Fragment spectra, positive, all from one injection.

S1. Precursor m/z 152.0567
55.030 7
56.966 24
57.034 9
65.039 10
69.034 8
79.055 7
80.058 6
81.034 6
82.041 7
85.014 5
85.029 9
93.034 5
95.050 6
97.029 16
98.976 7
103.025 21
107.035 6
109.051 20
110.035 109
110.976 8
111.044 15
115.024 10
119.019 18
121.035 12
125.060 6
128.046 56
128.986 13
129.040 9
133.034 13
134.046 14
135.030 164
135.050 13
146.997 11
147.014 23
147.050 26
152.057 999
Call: Fragment formulas: 135.030 C5H3N4O+, 134.046 C5H4N5+, 110.035 C4H4N3O+, 109.051 C4H5N4+, 82.041 C3H4N3+, 55.030 C2H3N2+. Ion formula C5H6N5O+; adduct and structure open.

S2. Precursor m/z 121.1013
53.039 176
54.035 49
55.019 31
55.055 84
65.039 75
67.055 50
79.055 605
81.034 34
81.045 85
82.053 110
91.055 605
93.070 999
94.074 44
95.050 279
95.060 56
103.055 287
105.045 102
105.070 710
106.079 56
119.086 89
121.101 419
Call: Main product ions: 105.070 C8H9+, 93.070 C7H9+. Ion formula C9H13+; adduct and structure open.
Structure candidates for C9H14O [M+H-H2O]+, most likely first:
- cyclonona-2,6-dien-1-ol, OC1C=CCCC=CCC1, p=0.06
- nona-3,5,7-trien-2-ol, CC=CC=CC=CC(C)O, p=0.03
- something else, p=0.91

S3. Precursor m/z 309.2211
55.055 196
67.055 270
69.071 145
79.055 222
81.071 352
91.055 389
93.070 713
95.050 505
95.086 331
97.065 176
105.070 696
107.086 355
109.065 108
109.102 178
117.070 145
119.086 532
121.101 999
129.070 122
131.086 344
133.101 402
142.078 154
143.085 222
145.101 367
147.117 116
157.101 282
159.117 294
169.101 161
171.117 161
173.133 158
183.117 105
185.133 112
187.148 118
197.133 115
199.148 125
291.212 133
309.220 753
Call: Peaks explained: 121.101 C9H13+, 93.070 C7H9+. Ion formula C22H29O+; adduct and structure open.
Structure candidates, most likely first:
- CC(C=CC=C(C)C=CC1C(C)=CC(O)CC1(C)C)=CC=CC=O as [M+H-H2O]+, p=0.19
- CC(C=CC=C(C)C=CC=CC1=C(C)C=CCC1(C)C)=CC=O as [M+H]+, p=0.11
- 2,6,11,15-tetramethyloctadeca-2,4,6,8,10,12,14,16-octaenal, CC=CC(C)=CC=CC(C)=CC=CC=C(C)C=CC=C(C)C=O as [M+H]+, p=0.04
- something else, p=0.66

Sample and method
Acquired on: Q Exactive Orbitrap
